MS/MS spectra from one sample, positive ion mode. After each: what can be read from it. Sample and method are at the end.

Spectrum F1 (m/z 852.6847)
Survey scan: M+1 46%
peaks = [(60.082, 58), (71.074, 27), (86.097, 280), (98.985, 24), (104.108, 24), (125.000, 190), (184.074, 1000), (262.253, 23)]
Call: Level 3: PC O-42:4 | C50H94NO7P | [M+H]+. It comes off at 7.1 min. Collision energy 40.
Assigned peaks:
60.082: C3H10N+
86.097: C5H12N+
125.000: C2H6O4P+
184.074: C5H15NO4P+

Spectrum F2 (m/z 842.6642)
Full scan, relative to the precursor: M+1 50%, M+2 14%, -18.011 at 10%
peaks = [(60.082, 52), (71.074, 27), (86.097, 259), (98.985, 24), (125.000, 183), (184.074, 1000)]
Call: Level 3: PC 40:2 | C48H92NO8P | [M+H]+. Sum composition; the individual chains are not resolved. It comes off at 7.1 min. Collision energy 40.
Assigned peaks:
60.082: C3H10N+
86.097: C5H12N+
125.000: C2H6O4P+
184.074: C5H15NO4P+

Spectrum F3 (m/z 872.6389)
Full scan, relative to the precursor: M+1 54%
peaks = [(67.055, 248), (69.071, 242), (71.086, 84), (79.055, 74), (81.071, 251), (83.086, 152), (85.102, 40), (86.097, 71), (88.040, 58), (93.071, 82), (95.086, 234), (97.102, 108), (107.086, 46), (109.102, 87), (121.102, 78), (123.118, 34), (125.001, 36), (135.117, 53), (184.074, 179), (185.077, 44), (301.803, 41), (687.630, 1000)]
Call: Fragments are those of a phosphatidylserine. Mass fits PS 42:2, C48H90NO10P, as [M+H]+. It comes off at 7.1 min. Collision energy 40.
Assigned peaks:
67.055: C5H7+
69.071: C5H9+
71.086: C5H11+
79.055: C6H7+
81.071: C6H9+
83.086: C6H11+
88.040: C3H6NO2+
93.071: C7H9+
95.086: C7H11+
97.102: C7H13+
107.086: C8H11+
109.102: C8H13+
121.102: C9H13+
135.117: C10H15+

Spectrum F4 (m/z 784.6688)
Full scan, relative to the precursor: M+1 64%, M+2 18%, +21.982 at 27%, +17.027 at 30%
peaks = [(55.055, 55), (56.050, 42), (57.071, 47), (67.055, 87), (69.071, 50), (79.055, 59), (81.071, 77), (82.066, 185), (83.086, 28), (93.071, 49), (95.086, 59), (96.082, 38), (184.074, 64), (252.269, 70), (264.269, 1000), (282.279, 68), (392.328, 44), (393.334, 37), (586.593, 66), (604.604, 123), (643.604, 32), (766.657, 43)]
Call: Head-group and chain ions give hexosylceramide: HexCer 18:1;O2/22:0, C46H89NO8, [M+H]+. It comes off at 7.1 min. Collision energy 40.
Assigned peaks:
55.055: C4H7+
56.050: C3H6N+
57.071: C4H9+
67.055: C5H7+
69.071: C5H9+
79.055: C6H7+
81.071: C6H9+
82.066: C5H8N+
93.071: C7H9+
95.086: C7H11+

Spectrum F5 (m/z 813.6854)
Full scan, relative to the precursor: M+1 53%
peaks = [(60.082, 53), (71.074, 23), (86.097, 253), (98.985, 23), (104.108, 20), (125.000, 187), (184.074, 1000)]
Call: Lipid: SM 42:2;O2 (C47H93N2O6P, [M+H]+). It comes off at 7.1 min. Collision energy 40.
Assigned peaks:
60.082: C3H10N+
86.097: C5H12N+
125.000: C2H6O4P+
184.074: C5H15NO4P+

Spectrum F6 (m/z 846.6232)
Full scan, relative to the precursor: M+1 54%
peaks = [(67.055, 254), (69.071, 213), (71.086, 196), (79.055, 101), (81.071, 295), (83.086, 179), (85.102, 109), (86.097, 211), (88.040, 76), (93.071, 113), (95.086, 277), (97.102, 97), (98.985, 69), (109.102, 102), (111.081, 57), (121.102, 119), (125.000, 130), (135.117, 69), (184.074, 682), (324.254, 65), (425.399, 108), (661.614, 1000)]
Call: [M+H]+ of PS 40:1, C46H88NO10P (rule-based lipid annotation). It comes off at 7.1 min. Collision energy 40.
Assigned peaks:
67.055: C5H7+
69.071: C5H9+
71.086: C5H11+
79.055: C6H7+
81.071: C6H9+
83.086: C6H11+
85.102: C6H13+
88.040: C3H6NO2+
93.071: C7H9+
95.086: C7H11+
97.102: C7H13+
98.985: H4O4P+
109.102: C8H13+
111.081: C7H11O+
121.102: C9H13+
135.117: C10H15+
324.254: C19H34NO3+

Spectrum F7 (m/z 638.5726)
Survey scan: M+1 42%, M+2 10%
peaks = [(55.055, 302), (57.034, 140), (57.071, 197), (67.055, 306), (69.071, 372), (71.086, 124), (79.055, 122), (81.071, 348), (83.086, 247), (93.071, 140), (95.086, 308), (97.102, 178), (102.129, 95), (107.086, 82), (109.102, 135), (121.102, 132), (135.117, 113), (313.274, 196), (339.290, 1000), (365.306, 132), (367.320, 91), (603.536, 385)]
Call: diacylglycerol; DG 18:1_18:1; C39H72O5; [M+NH4]+. It comes off at 7.2 min. Collision energy 40.
Assigned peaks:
55.055: C4H7+
57.034: C3H5O+
57.071: C4H9+
67.055: C5H7+
69.071: C5H9+
71.086: C5H11+
79.055: C6H7+
81.071: C6H9+
83.086: C6H11+
93.071: C7H9+
95.086: C7H11+
97.102: C7H13+
102.129: C6H16N+
107.086: C8H11+
109.102: C8H13+
121.102: C9H13+
135.117: C10H15+

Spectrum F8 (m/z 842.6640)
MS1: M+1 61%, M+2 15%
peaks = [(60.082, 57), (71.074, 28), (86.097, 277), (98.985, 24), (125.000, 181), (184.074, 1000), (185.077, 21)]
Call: phosphatidylcholine; PC 40:2; C48H92NO8P; [M+H]+. Only the total of carbons and double bonds is known. It comes off at 7.2 min. Collision energy 40.
Assigned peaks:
60.082: C3H10N+
86.097: C5H12N+
125.000: C2H6O4P+
184.074: C5H15NO4P+

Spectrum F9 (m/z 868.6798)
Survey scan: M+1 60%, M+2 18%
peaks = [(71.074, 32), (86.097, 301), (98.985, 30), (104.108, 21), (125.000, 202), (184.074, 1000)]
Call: Fragments are those of a phosphatidylcholine. Mass fits PC 42:3, C50H94NO8P, as [M+H]+. It comes off at 7.2 min. Collision energy 40.
Assigned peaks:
86.097: C5H12N+
125.000: C2H6O4P+
184.074: C5H15NO4P+

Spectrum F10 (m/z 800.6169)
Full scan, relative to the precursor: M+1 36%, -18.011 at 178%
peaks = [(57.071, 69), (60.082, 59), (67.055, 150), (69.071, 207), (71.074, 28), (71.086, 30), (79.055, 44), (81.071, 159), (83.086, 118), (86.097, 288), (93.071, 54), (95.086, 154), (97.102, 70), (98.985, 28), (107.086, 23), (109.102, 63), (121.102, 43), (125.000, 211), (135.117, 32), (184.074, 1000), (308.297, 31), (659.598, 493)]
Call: Composition C45H87NO8P+; not identified further. Likely class: Glycerophospholipids. (p = 1.00). It comes off at 7.1 min. Collision energy 40.
Assigned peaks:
57.071: C4H9+
60.082: C3H10N+
67.055: C5H7+
69.071: C5H9+
79.055: C6H7+
81.071: C6H9+
83.086: C6H11+
86.097: C5H12N+
93.071: C7H9+
95.086: C7H11+
97.102: C7H13+
109.102: C8H13+
121.102: C9H13+
125.000: C2H6O4P+
184.074: C5H15NO4P+

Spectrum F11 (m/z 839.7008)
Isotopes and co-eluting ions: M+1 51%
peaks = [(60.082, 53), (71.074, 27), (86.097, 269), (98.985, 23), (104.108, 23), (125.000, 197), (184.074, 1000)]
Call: sphingomyelin; SM 44:3;O2; C49H95N2O6P; [M+H]+. Only the total of carbons and double bonds is known. It comes off at 7.2 min. Collision energy 40.
Assigned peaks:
60.082: C3H10N+
86.097: C5H12N+
125.000: C2H6O4P+
184.074: C5H15NO4P+

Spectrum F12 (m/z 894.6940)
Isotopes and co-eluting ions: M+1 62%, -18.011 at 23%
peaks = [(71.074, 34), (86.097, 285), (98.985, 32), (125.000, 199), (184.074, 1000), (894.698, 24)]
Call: Level 3: PC 44:4 | C52H96NO8P | [M+H]+. Only the total of carbons and double bonds is known. It comes off at 7.1 min. Collision energy 40.
Assigned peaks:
86.097: C5H12N+
125.000: C2H6O4P+
184.074: C5H15NO4P+
894.698: precursor

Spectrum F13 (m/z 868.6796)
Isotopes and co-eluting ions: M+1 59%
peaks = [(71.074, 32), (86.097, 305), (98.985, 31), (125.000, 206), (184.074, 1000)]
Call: Lipid: PC 42:3 (C50H94NO8P, [M+H]+). Sum composition; the individual chains are not resolved. It comes off at 7.1 min. Collision energy 40.
Assigned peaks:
86.097: C5H12N+
125.000: C2H6O4P+
184.074: C5H15NO4P+

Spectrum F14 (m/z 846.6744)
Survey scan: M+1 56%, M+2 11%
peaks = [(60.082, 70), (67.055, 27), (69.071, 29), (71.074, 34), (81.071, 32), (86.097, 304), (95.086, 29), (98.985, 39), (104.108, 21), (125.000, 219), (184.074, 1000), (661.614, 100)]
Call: Unknown. It comes off at 7.2 min. Collision energy 40.

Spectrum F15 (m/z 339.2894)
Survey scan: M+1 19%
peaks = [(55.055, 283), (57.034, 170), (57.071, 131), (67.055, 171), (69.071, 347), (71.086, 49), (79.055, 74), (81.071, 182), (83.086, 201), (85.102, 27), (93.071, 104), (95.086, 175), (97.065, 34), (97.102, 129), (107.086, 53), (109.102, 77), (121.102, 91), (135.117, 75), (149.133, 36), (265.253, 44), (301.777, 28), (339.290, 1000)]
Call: Composition C21H39O3+; not identified further. Likely class: Glycerolipids. Possibly formed in the source. (p = 1.00). It comes off at 7.2 min. Collision energy 40.
Assigned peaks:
55.055: C4H7+
57.034: C3H5O+
57.071: C4H9+
67.055: C5H7+
69.071: C5H9+
71.086: C5H11+
79.055: C6H7+
81.071: C6H9+
83.086: C6H11+
85.102: C6H13+
93.071: C7H9+
95.086: C7H11+
97.065: C6H9O+
97.102: C7H13+
107.086: C8H11+
109.102: C8H13+
121.102: C9H13+
135.117: C10H15+
149.133: C11H17+
339.290: precursor

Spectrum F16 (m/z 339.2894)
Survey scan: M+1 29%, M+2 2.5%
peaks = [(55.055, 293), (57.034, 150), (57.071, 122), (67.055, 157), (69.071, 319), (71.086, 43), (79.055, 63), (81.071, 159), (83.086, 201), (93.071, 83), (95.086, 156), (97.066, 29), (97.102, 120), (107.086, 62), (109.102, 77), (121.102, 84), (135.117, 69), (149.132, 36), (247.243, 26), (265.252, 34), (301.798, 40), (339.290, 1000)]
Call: Composition C21H39O3+; not identified further. Likely class: Glycerolipids. Possibly formed in the source. (p = 1.00). It comes off at 7.1 min. Collision energy 40.
Assigned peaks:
55.055: C4H7+
57.034: C3H5O+
57.071: C4H9+
67.055: C5H7+
69.071: C5H9+
71.086: C5H11+
79.055: C6H7+
81.071: C6H9+
83.086: C6H11+
93.071: C7H9+
95.086: C7H11+
97.066: C6H9O+
97.102: C7H13+
107.086: C8H11+
109.102: C8H13+
121.102: C9H13+
135.117: C10H15+
247.243: C18H31+
339.290: precursor

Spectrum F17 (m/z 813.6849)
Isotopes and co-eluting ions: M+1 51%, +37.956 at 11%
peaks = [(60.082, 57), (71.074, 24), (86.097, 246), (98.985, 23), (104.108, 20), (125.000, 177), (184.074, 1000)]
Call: SM 42:2;O2, C47H93N2O6P, [M+H]+; sphingomyelin by its class-specific fragments. Sum composition; the individual chains are not resolved. It comes off at 7.2 min. Collision energy 40.
Assigned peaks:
60.082: C3H10N+
86.097: C5H12N+
125.000: C2H6O4P+
184.074: C5H15NO4P+

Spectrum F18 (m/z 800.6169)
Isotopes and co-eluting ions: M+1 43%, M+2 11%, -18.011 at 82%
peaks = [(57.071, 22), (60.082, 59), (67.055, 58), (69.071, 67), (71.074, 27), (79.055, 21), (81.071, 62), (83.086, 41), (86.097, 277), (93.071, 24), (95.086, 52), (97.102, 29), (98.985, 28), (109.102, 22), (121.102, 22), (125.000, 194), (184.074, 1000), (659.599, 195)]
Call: Composition C45H87NO8P+; not identified further. Likely class: Glycerophospholipids. (p = 1.00). It comes off at 7.2 min. Collision energy 40.
Assigned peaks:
60.082: C3H10N+
67.055: C5H7+
69.071: C5H9+
81.071: C6H9+
83.086: C6H11+
86.097: C5H12N+
95.086: C7H11+
125.000: C2H6O4P+
184.074: C5H15NO4P+

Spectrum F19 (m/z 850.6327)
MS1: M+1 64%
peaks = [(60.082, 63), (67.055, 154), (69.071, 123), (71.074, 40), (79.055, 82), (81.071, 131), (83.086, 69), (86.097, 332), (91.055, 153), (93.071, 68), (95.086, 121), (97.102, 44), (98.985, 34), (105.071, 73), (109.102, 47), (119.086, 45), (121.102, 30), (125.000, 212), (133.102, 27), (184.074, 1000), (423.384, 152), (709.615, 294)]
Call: Composition C49H89NO8P+; not identified further. Likely class: Glycerophospholipids. (p = 0.98). It comes off at 7.1 min. Collision energy 40.
Assigned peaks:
60.082: C3H10N+
67.055: C5H7+
69.071: C5H9+
79.055: C6H7+
81.071: C6H9+
83.086: C6H11+
86.097: C5H12N+
91.055: C7H7+
93.071: C7H9+
95.086: C7H11+
97.102: C7H13+
105.071: C8H9+
109.102: C8H13+
119.086: C9H11+
125.000: C2H6O4P+
184.074: C5H15NO4P+

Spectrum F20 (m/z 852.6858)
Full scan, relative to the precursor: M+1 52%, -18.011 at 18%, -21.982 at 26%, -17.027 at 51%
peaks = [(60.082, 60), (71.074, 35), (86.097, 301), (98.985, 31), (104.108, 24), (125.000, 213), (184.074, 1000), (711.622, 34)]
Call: ether phosphatidylcholine; PC O-42:4; C50H94NO7P; [M+H]+. It comes off at 7.2 min. Collision energy 40.
Assigned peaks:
60.082: C3H10N+
86.097: C5H12N+
125.000: C2H6O4P+
184.074: C5H15NO4P+

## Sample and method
Organism: Homo sapiens; Rickettsia parkeri
Mass spectrometer: Thermo Q Exactive HF hybrid Orbitrap
Study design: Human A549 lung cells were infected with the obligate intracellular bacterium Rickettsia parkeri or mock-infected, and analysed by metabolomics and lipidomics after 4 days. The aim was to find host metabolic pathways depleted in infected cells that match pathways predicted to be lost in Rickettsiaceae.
Time: 4 days
Strain: A549
Material: A549 cells
Treatment: Rickettsia parkeri infection
Data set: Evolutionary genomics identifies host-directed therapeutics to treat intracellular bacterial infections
